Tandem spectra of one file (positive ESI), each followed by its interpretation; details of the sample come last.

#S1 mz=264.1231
[264.1237, 1000] precursor | [126.0551, 351] C6H8NO2+ (C8H10O2 lost) | [84.0450, 193] C4H6NO+ (C10H12O3 lost) | [128.0708, 175] C6H10NO2+ (C8H8O2 lost) | [214.1072, 139] C10H16NO4+ (C4H2 lost) | [232.1176, 122] | [154.0499, 99] C7H8NO3+ (C7H10O lost) | [196.0970, 96] C10H14NO3+ (C4H4O lost) | [196.0604, 81] C9H10NO4+ (C5H8 lost) | [246.1107, 76] | [111.0443, 67] C6H7O2+ (C8H11NO2 lost) | [172.0609, 54] C7H10NO4+ (C7H8 lost) | [101.0602, 49] C5H9O2+ (C9H9NO2 lost) | [214.0711, 44]
Result: Composition C14H18NO4+; not identified further. Retention time: 98 s.

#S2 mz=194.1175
[194.1177, 1000] precursor | [91.0547, 464] C7H7+ (C4H9NO2 lost) | [162.0913, 112] C10H12NO+ (CH4O lost) | [176.0702, 86] | [176.1068, 79] C11H14NO+ (H2O lost) | [176.0340, 62] | [134.0965, 49] C9H12N+ (C2H4O2 lost) | [102.0553, 49] C4H8NO2+ (C7H8 lost) | [166.0858, 47] | [148.0753, 47] C9H10NO+ (C2H6O lost) | [148.1120, 42] C10H14N+ (CH2O2 lost) | [166.0497, 40] | [121.0889, 37] | [177.0411, 34]
Result: Likely formula C11H15NO2 ([M+H]+, ion C11H16NO2+). Retention time: 99 s.

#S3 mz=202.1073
[84.0450, 1000] C4H6NO+ (C5H10O3 lost) | [142.0863, 550] C7H12NO2+ (C2H4O2 lost) | [75.0447, 529] C3H7O2+ (C6H9NO2 lost) | [128.0707, 475] C6H10NO2+ (C3H6O2 lost) | [98.0605, 445] C5H8NO+ (C4H8O3 lost) | [202.1055, 420] | [184.0955, 323] | [140.0705, 317] C7H10NO2+ (C2H6O2 lost) | [126.0551, 285] C6H8NO2+ (C3H8O2 lost) | [143.0339, 283] C6H7O4+ (C3H9N lost) | [110.0604, 265] C6H8NO+ (C3H8O3 lost) | [124.0759, 251] C7H10NO+ (C2H6O3 lost) | [99.0445, 233] C5H7O2+ (C4H9NO2 lost) | [111.0080, 228] C5H3O3+ (C4H13NO lost)
Result: Composition C9H16NO4+; not identified further. Retention time: 100 s.

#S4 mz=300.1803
[300.1808, 1000] precursor | [94.0656, 423] C6H8N+ | [265.1070, 406] | [138.0914, 401] C8H12NO+ (C7H14O4 lost) | [156.1020, 292] C8H14NO2+ (C7H12O3 lost) | [219.1015, 167] C13H15O3+ (C2H11NO2 lost) | [120.0809, 94] C8H10N+ (C7H16O5 lost) | [239.0911, 88] | [131.0856, 76] C10H11+ (C5H15NO5 lost) | [201.0911, 76] C13H13O2+ (C2H13NO3 lost) | [283.1180, 72] | [89.0603, 66] C4H9O2+ | [159.0804, 59] C11H11O+ (C4H15NO4 lost) | [175.0753, 56]
Result: Composition C15H26NO5+; not identified further. Retention time: 100 s.

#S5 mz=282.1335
[282.1343, 1000] precursor | [101.0602, 288] C5H9O2+ (C9H11NO3 lost) | [182.0814, 196] C9H12NO3+ (C5H8O2 lost) | [164.0705, 103] C9H10NO2+ (C5H10O3 lost) | [197.0446, 84] C9H9O5+ (C5H11N lost) | [264.1242, 67] C14H18NO4+ (H2O lost) | [127.0391, 60] C6H7O3+ (C8H13NO2 lost) | [264.0883, 53] | [168.0653, 35] C8H10NO3+ (C6H10O2 lost) | [169.0497, 34] C8H9O4+ (C6H11NO lost) | [236.0890, 33] | [264.0504, 30] | [123.0804, 29] C8H11O+ (C6H9NO4 lost) | [264.1627, 25]
Result: Composition C14H20NO5+; not identified further. Retention time: 100 s.

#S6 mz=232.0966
[232.0966, 1000] precursor | [126.0551, 166] C6H8NO2+ (C7H6O lost) | [84.0449, 135] C4H6NO+ (C9H8O2 lost) | [128.0707, 130] C6H10NO2+ (C7H4O lost) | [196.0966, 67] | [111.0444, 63] C6H7O2+ (C7H7NO lost) | [154.0499, 53] C7H8NO3+ (C6H6 lost) | [214.1066, 50] | [188.0703, 49] C11H10NO2+ (C2H4O lost) | [138.0550, 43] C7H8NO2+ (C6H6O lost) | [140.0705, 40] C7H10NO2+ (C6H4O lost) | [83.0497, 39] C5H7O+ (C8H7NO2 lost) | [172.0603, 38] | [204.1016, 38] C12H14NO2+ (CO lost)
Result: Composition C13H14NO3+; not identified further. Retention time: 101 s.

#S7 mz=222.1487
[91.0548, 1000] C7H7+ (C6H13NO2 lost) | [222.1485, 871] precursor | [130.0864, 278] C6H12NO2+ (C7H8 lost) | [204.1018, 117] | [204.0652, 72] | [176.1075, 70] C11H14NO+ (C2H6O lost) | [178.0859, 61] C10H12NO2+ (C3H8 lost) | [176.0700, 42]
Result: Composition C13H20NO2+; not identified further. Retention time: 102 s.

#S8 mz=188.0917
[84.0450, 1000] C4H6NO+ (C4H8O3 lost) | [128.0708, 971] C6H10NO2+ (C2H4O2 lost) | [111.0444, 539] C6H7O2+ (C2H7NO2 lost) | [83.0498, 382] C5H7O+ (C3H7NO3 lost) | [170.0812, 318] C8H12NO3+ (H2O lost) | [188.0912, 295] precursor | [126.0552, 279] C6H8NO2+ (C2H6O2 lost) | [110.0604, 224] C6H8NO+ (C2H6O3 lost) | [85.0290, 155] C4H5O2+ (C4H9NO2 lost) | [129.0548, 132] C6H9O3+ (C2H5NO lost) | [114.0554, 130] C5H8NO2+ (C3H6O2 lost) | [86.0606, 125] C4H8NO+ (C4H6O3 lost) | [156.0769, 112] | [146.0811, 109] C6H12NO3+ (C2H2O lost)
Result: Composition C8H14NO4+; not identified further. Class: Organooxygen compounds. Retention time: 103 s.

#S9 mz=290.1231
[138.0550, 1000] C7H8NO2+ (C5H12O5 lost) | [126.0551, 211] C6H8NO2+ (C6H12O5 lost) | [144.0656, 184] C6H10NO3+ (C6H10O4 lost) | [168.0654, 128] C8H10NO3+ (C4H10O4 lost) | [210.1852, 85] | [84.0450, 84] C4H6NO+ | [272.0562, 84] | [186.0764, 83] C8H12NO4+ (C4H8O3 lost) | [98.0605, 83] C5H8NO+ (C7H12O6 lost) | [96.0449, 77] C5H6NO+ (C7H14O6 lost) | [255.0860, 65] | [237.0755, 61] | [209.0809, 49] C11H13O4+ (CH7NO3 lost) | [114.0552, 42] C5H8NO2+ (C7H12O5 lost)
Result: Composition C12H20NO7+; not identified further. Class: Organooxygen compounds. Retention time: 104 s.

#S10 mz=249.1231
[249.1239, 1000] precursor | [231.1130, 758] C13H15N2O2+ (H2O lost) | [127.0392, 150] C6H7O3+ (C7H10N2 lost) | [231.0746, 102] | [203.1189, 81] C12H15N2O+ (CH2O2 lost) | [216.0892, 55] | [97.0289, 54] C5H5O2+ (C8H12N2O lost) | [85.0291, 52] C4H5O2+ (C9H12N2O lost) | [111.0444, 51] C6H7O2+ (C7H10N2O lost) | [87.0446, 40] C4H7O2+ (C9H10N2O lost) | [188.0939, 39] | [139.0395, 39] C7H7O3+ (C6H10N2 lost) | [99.0444, 37] C5H7O2+ (C8H10N2O lost) | [183.0653, 34]
Result: Best ion formula, uncertain: C13H17N2O3+. Another ion of the same compound would help confirm this. Retention time: 104 s.

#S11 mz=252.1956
[252.1957, 1000] precursor | [91.0547, 22] C7H7+ (C8H19NO2 lost) | [234.1120, 21] | [101.0601, 12] C5H9O2+ (C10H17N lost) | [220.0969, 11] | [234.0733, 11] | [234.1849, 10] | [159.1168, 10] C12H15+ (C3H11NO2 lost) | [105.0704, 9] C8H9+ (C7H17NO2 lost) | [234.1474, 9] | [145.1009, 8] | [133.1013, 8] C10H13+ (C5H13NO2 lost) | [119.0857, 8] C9H11+ (C6H15NO2 lost) | [93.0703, 8] C7H9+ (C8H17NO2 lost)
Result: Composition C15H26NO2+; not identified further. Retention time: 104 s.

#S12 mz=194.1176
[194.1177, 1000] precursor | [91.0548, 542] C7H7+ (C4H9NO2 lost) | [162.0913, 121] C10H12NO+ (CH4O lost) | [176.0701, 78] | [176.1065, 75] | [176.0342, 70] | [102.0555, 58] C4H8NO2+ (C7H8 lost) | [134.0963, 52] C9H12N+ (C2H4O2 lost) | [166.0861, 44] C9H12NO2+ (C2H4 lost) | [148.1120, 41] C10H14N+ (CH2O2 lost) | [148.0758, 40] C9H10NO+ (C2H6O lost) | [121.0888, 35] | [166.0491, 32] | [162.0548, 27]
Result: Likely formula C11H15NO2 ([M+H]+, ion C11H16NO2+). Retention time: 105 s.

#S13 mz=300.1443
[265.1069, 1000] C14H17O5+ (H2O + NH3 lost) | [94.0656, 928] | [138.0914, 859] | [156.1019, 635] C8H14NO2+ (C6H8O4 lost) | [219.1016, 417] C13H15O3+ (CH7NO3 lost) | [239.0910, 247] | [120.0810, 215] | [283.1170, 190] | [201.0910, 187] C13H13O2+ (CH9NO4 lost) | [131.0857, 170] C10H11+ (C4H11NO6 lost) | [89.0602, 137] C4H9O2+ | [159.0806, 129] C11H11O+ (C3H11NO5 lost) | [247.0969, 125] C14H15O4+ (2 H2O + NH3 lost) | [173.0962, 114] C12H13O+ (C2H9NO5 lost)
Result: Composition C14H22NO6+; not identified further. Retention time: 105 s.

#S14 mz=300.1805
[300.1808, 1000] precursor | [138.0914, 445] C8H12NO+ (C7H14O4 lost) | [265.1069, 440] | [94.0656, 419] C6H8N+ | [156.1020, 298] C8H14NO2+ (C7H12O3 lost) | [219.1017, 173] C13H15O3+ (C2H11NO2 lost) | [120.0810, 104] C8H10N+ (C7H16O5 lost) | [239.0911, 104] | [201.0909, 79] C13H13O2+ (C2H13NO3 lost) | [131.0856, 66] C10H11+ (C5H15NO5 lost) | [247.0963, 66] | [283.1170, 66] | [175.0754, 58] | [173.0963, 52] C12H13O+ (C3H13NO4 lost)
Result: Composition C15H26NO5+; not identified further. Retention time: 106 s.

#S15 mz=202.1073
[84.0450, 1000] C4H6NO+ (C5H10O3 lost) | [142.0863, 798] C7H12NO2+ (C2H4O2 lost) | [128.0708, 571] C6H10NO2+ (C3H6O2 lost) | [202.1071, 554] precursor | [98.0605, 543] C5H8NO+ (C4H8O3 lost) | [75.0447, 525] C3H7O2+ (C6H9NO2 lost) | [184.0968, 520] C9H14NO3+ (H2O lost) | [140.0706, 382] C7H10NO2+ (C2H6O2 lost) | [110.0604, 381] C6H8NO+ (C3H8O3 lost) | [126.0552, 344] C6H8NO2+ (C3H8O2 lost) | [124.0759, 335] C7H10NO+ (C2H6O3 lost) | [125.0599, 260] C7H9O2+ (C2H7NO2 lost) | [138.0914, 257] C8H12NO+ (CH2O2 + H2O lost) | [99.0445, 256] C5H7O2+ (C4H9NO2 lost)
Result: Composition C9H16NO4+; not identified further. Retention time: 106 s.

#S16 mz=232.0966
[232.0967, 1000] precursor | [126.0552, 129] C6H8NO2+ (C7H6O lost) | [128.0708, 128] C6H10NO2+ (C7H4O lost) | [84.0450, 115] C4H6NO+ (C9H8O2 lost) | [196.0969, 61] | [111.0443, 59] C6H7O2+ (C7H7NO lost) | [214.0501, 53] | [214.1064, 53] | [154.0497, 44] C7H8NO3+ (C6H6 lost) | [188.0704, 43] C11H10NO2+ (C2H4O lost) | [186.0912, 39] C12H12NO+ (CH2O2 lost) | [204.1018, 37] C12H14NO2+ (CO lost) | [83.0498, 36] C5H7O+ (C8H7NO2 lost) | [98.0605, 31] C5H8NO+ (C8H6O2 lost)
Result: Composition C13H14NO3+; not identified further. Retention time: 107 s.

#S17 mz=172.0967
[172.0967, 1000] precursor | [96.0449, 724] C5H6NO+ (C3H8O2 lost) | [113.0600, 698] C6H9O2+ (C2H5NO lost) | [154.0862, 340] C8H12NO2+ (H2O lost) | [112.0760, 334] C6H10NO+ (C2H4O2 lost) | [98.0605, 168] C5H8NO+ (C3H6O2 lost) | [85.0654, 160] C5H9O+ (C3H5NO2 lost) | [130.0863, 144] C6H12NO2+ (C2H2O lost) | [127.0392, 118] C6H7O3+ (C2H7N lost) | [95.0496, 110] C6H7O+ (C2H7NO2 lost) | [110.0604, 104] C6H8NO+ (C2H6O2 lost) | [84.0450, 89] C4H6NO+ (C4H8O2 lost) | [83.0498, 76] C5H7O+ (C3H7NO2 lost) | [153.9957, 70]
Result: Composition C8H14NO3+; not identified further. Retention time: 107 s.

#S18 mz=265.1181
[265.1194, 1000] precursor | [247.1079, 362] C13H15N2O3+ (H2O lost) | [229.0980, 128] C13H13N2O2+ (2 H2O lost) | [247.1438, 103] | [219.1156, 91] | [247.0704, 64] | [159.0804, 51] C11H11O+ (C2H6N2O3 lost) | [203.1179, 49] C12H15N2O+ (CH2O3 lost) | [247.0208, 48] | [131.0855, 46] C10H11+ (C3H6N2O4 lost) | [221.1275, 37] | [233.0919, 37] C12H13N2O3+ (CH4O lost) | [248.0917, 36] C13H14NO4+ (NH3 lost) | [126.0552, 34] C6H8NO2+ (C7H9NO2 lost)
Result: Composition C13H17N2O4+; not identified further. Retention time: 107 s.

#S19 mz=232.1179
[128.0707, 1000] C6H10NO2+ (C4H8O3 lost) | [126.0551, 943] C6H8NO2+ (C4H10O3 lost) | [84.0450, 784] C4H6NO+ (C6H12O4 lost) | [196.0968, 466] C10H14NO3+ (2 H2O lost) | [111.0444, 401] C6H7O2+ (C4H11NO3 lost) | [214.0511, 380] | [154.0497, 347] C7H8NO3+ (C3H10O2 lost) | [214.1069, 332] | [186.0911, 271] | [188.0705, 265] | [83.0497, 255] C5H7O+ (C5H11NO4 lost) | [204.1017, 225] | [196.0603, 221] | [110.0605, 216] C6H8NO+ (C4H10O4 lost)
Result: Composition C10H18NO5+; not identified further. Retention time: 108 s.

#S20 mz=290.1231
[138.0550, 1000] C7H8NO2+ (C5H12O5 lost) | [126.0551, 230] C6H8NO2+ (C6H12O5 lost) | [144.0656, 190] C6H10NO3+ (C6H10O4 lost) | [168.0657, 152] C8H10NO3+ (C4H10O4 lost) | [84.0450, 92] C4H6NO+ | [96.0450, 78] C5H6NO+ (C7H14O6 lost) | [98.0606, 76] C5H8NO+ (C7H12O6 lost) | [186.0761, 74] C8H12NO4+ (C4H8O3 lost) | [210.1851, 64] | [255.0860, 62] | [272.0557, 56]
Result: Composition C12H20NO7+; not identified further. Class: Organooxygen compounds. Retention time: 109 s.

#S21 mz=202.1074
[84.0450, 1000] C4H6NO+ (C5H10O3 lost) | [142.0863, 842] C7H12NO2+ (C2H4O2 lost) | [128.0707, 741] C6H10NO2+ (C3H6O2 lost) | [202.1070, 647] precursor | [184.0968, 635] C9H14NO3+ (H2O lost) | [98.0605, 526] C5H8NO+ (C4H8O3 lost) | [75.0447, 484] C3H7O2+ (C6H9NO2 lost) | [110.0604, 470] C6H8NO+ (C3H8O3 lost) | [124.0759, 420] C7H10NO+ (C2H6O3 lost) | [140.0705, 396] C7H10NO2+ (C2H6O2 lost) | [126.0551, 393] C6H8NO2+ (C3H8O2 lost) | [138.0913, 390] C8H12NO+ (CH2O2 + H2O lost) | [111.0443, 335] C6H7O2+ (C3H9NO2 lost) | [125.0599, 330] C7H9O2+ (C2H7NO2 lost)
Result: Composition C9H16NO4+; not identified further. Retention time: 112 s.

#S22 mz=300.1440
[265.1069, 1000] C14H17O5+ (H2O + NH3 lost) | [94.0656, 858] | [138.0914, 843] | [156.1020, 626] C8H14NO2+ (C6H8O4 lost) | [219.1015, 407] C13H15O3+ (CH7NO3 lost) | [239.0912, 238] C12H15O5+ (C2H7NO lost) | [120.0810, 188] | [283.1169, 177] | [201.0911, 174] C13H13O2+ (CH9NO4 lost) | [131.0856, 162] C10H11+ (C4H11NO6 lost) | [159.0805, 152] C11H11O+ (C3H11NO5 lost) | [247.0966, 138] C14H15O4+ (2 H2O + NH3 lost) | [173.0961, 132] C12H13O+ (C2H9NO5 lost) | [175.0753, 130] C11H11O2+ (C3H11NO4 lost)
Result: Composition C14H22NO6+; not identified further. Retention time: 112 s.

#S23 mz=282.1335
[282.1345, 1000] precursor | [101.0601, 221] C5H9O2+ (C9H11NO3 lost) | [197.0445, 210] C9H9O5+ (C5H11N lost) | [127.0392, 124] C6H7O3+ (C8H13NO2 lost) | [264.1239, 117] C14H18NO4+ (H2O lost) | [182.0811, 116] C9H12NO3+ (C5H8O2 lost) | [264.0876, 98] | [164.0704, 89] C9H10NO2+ (C5H10O3 lost) | [169.0493, 67] C8H9O4+ (C6H11NO lost) | [236.0899, 66] | [97.0289, 61] C5H5O2+ (C9H15NO3 lost) | [168.0654, 59] C8H10NO3+ (C6H10O2 lost) | [123.0804, 56] C8H11O+ (C6H9NO4 lost) | [129.0548, 47] C6H9O3+ (C8H11NO2 lost)
Result: Composition C14H20NO5+; not identified further. Retention time: 112 s.

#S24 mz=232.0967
[232.0967, 1000] precursor | [128.0707, 166] C6H10NO2+ (C7H4O lost) | [126.0552, 144] C6H8NO2+ (C7H6O lost) | [84.0450, 134] C4H6NO+ (C9H8O2 lost) | [196.0969, 85] | [111.0444, 70] C6H7O2+ (C7H7NO lost) | [214.0511, 67] | [214.1065, 60] | [154.0498, 53] C7H8NO3+ (C6H6 lost) | [204.1017, 42] C12H14NO2+ (CO lost) | [83.0498, 42] C5H7O+ (C8H7NO2 lost) | [172.0605, 41] | [188.0703, 40] C11H10NO2+ (C2H4O lost) | [110.0604, 40] C6H8NO+ (C7H6O2 lost)
Result: Composition C13H14NO3+; not identified further. Retention time: 113 s.

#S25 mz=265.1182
[265.1197, 1000] precursor | [247.1080, 392] C13H15N2O3+ (H2O lost) | [229.0977, 177] C13H13N2O2+ (2 H2O lost) | [247.1441, 95] | [219.1160, 78] | [247.0218, 72] | [247.0704, 61] | [233.0922, 60] C12H13N2O3+ (CH4O lost) | [248.0905, 59] | [203.1183, 56] C12H15N2O+ (CH2O3 lost) | [131.0858, 49] C10H11+ (C3H6N2O4 lost) | [97.0288, 44] C5H5O2+ (C8H12N2O2 lost) | [220.0960, 43] | [159.0804, 39] C11H11O+ (C2H6N2O3 lost)
Result: Composition C13H17N2O4+; not identified further. Retention time: 113 s.

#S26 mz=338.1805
[160.0969, 1000] C7H14NO3+ (C7H14O5 lost) | [306.1543, 709] | [84.0450, 671] C4H6NO+ | [130.0865, 389] C6H12NO2+ | [146.0812, 334] C6H12NO3+ (C8H16O5 lost) | [98.0605, 292] C5H8NO+ | [104.0711, 274] C4H10NO2+ | [87.0448, 261] C4H7O2+ | [118.0866, 234] C5H12NO2+ | [128.0708, 224] C6H10NO2+ | [142.0865, 219] C7H12NO2+ (C7H16O6 lost) | [85.0289, 206] C4H5O2+ | [320.1203, 201] | [99.0444, 185] C5H7O2+
Result: Likely formula C14H27NO8 ([M+H]+, ion C14H28NO8+). Class: Organooxygen compounds. Retention time: 113 s.

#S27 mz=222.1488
[91.0548, 1000] C7H7+ (C6H13NO2 lost) | [222.1487, 843] precursor | [130.0864, 297] C6H12NO2+ (C7H8 lost) | [204.1017, 112] | [176.1075, 79] C11H14NO+ (C2H6O lost) | [204.0654, 62] | [194.0433, 43] | [178.0855, 42] | [136.0620, 40]
Result: Composition C13H20NO2+; not identified further. Retention time: 114 s.

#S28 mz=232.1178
[128.0708, 1000] C6H10NO2+ (C4H8O3 lost) | [126.0552, 806] C6H8NO2+ (C4H10O3 lost) | [84.0450, 714] C4H6NO+ (C6H12O4 lost) | [196.0968, 498] C10H14NO3+ (2 H2O lost) | [214.1066, 375] | [111.0444, 363] C6H7O2+ (C4H11NO3 lost) | [214.0513, 355] | [154.0498, 321] C7H8NO3+ (C3H10O2 lost) | [172.0613, 247] C7H10NO4+ (C3H8O lost) | [188.0704, 239] | [110.0604, 220] C6H8NO+ (C4H10O4 lost) | [186.0913, 210] | [83.0498, 203] C5H7O+ (C5H11NO4 lost) | [196.0602, 201]
Result: Composition C10H18NO5+; not identified further. Retention time: 114 s.

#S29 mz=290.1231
[138.0550, 1000] C7H8NO2+ (C5H12O5 lost) | [126.0551, 201] C6H8NO2+ (C6H12O5 lost) | [144.0656, 183] C6H10NO3+ (C6H10O4 lost) | [168.0655, 133] C8H10NO3+ (C4H10O4 lost) | [186.0764, 75] C8H12NO4+ (C4H8O3 lost) | [98.0605, 74] C5H8NO+ (C7H12O6 lost) | [84.0450, 72] C4H6NO+ | [96.0449, 66] C5H6NO+ (C7H14O6 lost) | [255.0863, 49] C12H15O6+ (H2O + NH3 lost) | [272.0559, 48] | [210.1854, 45]
Result: Composition C12H20NO7+; not identified further. Class: Organooxygen compounds. Retention time: 115 s.
Candidates for C12H19NO7 [M+H]+, with the chance of each: C=C(C)C(=O)OC1OC(CO)C(O)C(O)C1NC(C)=O (13%); CC(=O)N(C(=O)C1CC1)C1C(O)OC(CO)C(O)C1O (in silico) (4%); C=C(C)C(=O)OCC1OC(O)C(NC(C)=O)C(O)C1O (3%); none of these (80%)

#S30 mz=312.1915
[312.1912, 1000] precursor | [225.1234, 359] C11H17N2O3+ (C4H9NO lost) | [139.0391, 90] C7H7O3+ (C8H19N3O lost) | [97.0289, 65] C5H5O2+ | [294.0991, 65] | [127.0394, 62] C6H7O3+ (C9H19N3O lost) | [128.0707, 59] C6H10NO2+ (C9H16N2O2 lost) | [294.1802, 55] | [152.0710, 53] C8H10NO2+ (C7H16N2O2 lost) | [193.0980, 53] C10H13N2O2+ (C5H13NO2 lost) | [110.0604, 51] C6H8NO+ | [294.1322, 49] | [87.0448, 48] C4H7O2+ | [119.0338, 45] C4H7O4+ (C11H19N3 lost)
Result: C15H26N3O4+ fits the precursor and fragments; [M+H]+ of C15H25N3O4. Structure not assigned. Retention time: 115 s.

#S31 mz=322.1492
[138.0550, 1000] C7H8NO2+ (C6H16O6 lost) | [168.0656, 204] C8H10NO3+ (C5H14O5 lost) | [144.0656, 192] C6H10NO3+ (C7H14O5 lost) | [126.0551, 187] C6H8NO2+ (C7H16O6 lost) | [186.0762, 156] C8H12NO4+ (C5H12O4 lost) | [290.1240, 61] C12H20NO7+ (CH4O lost) | [96.0448, 60] C5H6NO+ | [98.0605, 58] C5H8NO+ | [84.0450, 56] C4H6NO+
Result: Likely formula C13H23NO8 ([M+H]+, ion C13H24NO8+). Class: Organooxygen compounds. Retention time: 117 s.
Candidates for C13H23NO8 [M+H]+, with the chance of each: COC(=O)C(C)OC1C(O)C(CO)OC(OC)C1NC(C)=O (30%); CC(=O)NC1C(OCCCCC(=O)O)OC(CO)C(O)C1O (3%); none of these (67%)

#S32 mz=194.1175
[194.1177, 1000] precursor | [91.0548, 901] C7H7+ (C4H9NO2 lost) | [162.0913, 114] C10H12NO+ (CH4O lost) | [102.0554, 97] C4H8NO2+ (C7H8 lost) | [176.0701, 87] | [176.1066, 73] C11H14NO+ (H2O lost) | [148.1120, 51] C10H14N+ (CH2O2 lost) | [134.0965, 50] C9H12N+ (C2H4O2 lost) | [176.0339, 47] | [148.0756, 38] C9H10NO+ (C2H6O lost) | [166.0859, 36] C9H12NO2+ (C2H4 lost)
Result: Composition C11H16NO2+; not identified further. Retention time: 117 s.

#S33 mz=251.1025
[251.1035, 1000] precursor | [233.0928, 566] C12H13N2O3+ (H2O lost) | [146.0600, 519] C9H8NO+ (C3H7NO3 lost) | [215.0823, 210] C12H11N2O2+ (2 H2O lost) | [88.0399, 134] C3H6NO2+ (C9H9NO2 lost) | [223.1556, 113] | [233.1284, 108] | [219.1126, 93] | [122.0715, 74] | [219.0768, 72] C11H11N2O3+ (CH4O lost) | [205.1005, 64] | [191.0836, 55] | [233.0453, 55] | [215.1167, 47]
Result: Composition C12H15N2O4+; not identified further. Retention time: 117 s.

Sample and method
Source given for the study: environmental samples
Mass spectrometer: Q Exactive
Preparation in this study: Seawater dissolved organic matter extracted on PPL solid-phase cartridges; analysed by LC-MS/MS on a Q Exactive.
Extract: PPL solid phase extraction
Setting: coastal survey (MBHUI)
Material: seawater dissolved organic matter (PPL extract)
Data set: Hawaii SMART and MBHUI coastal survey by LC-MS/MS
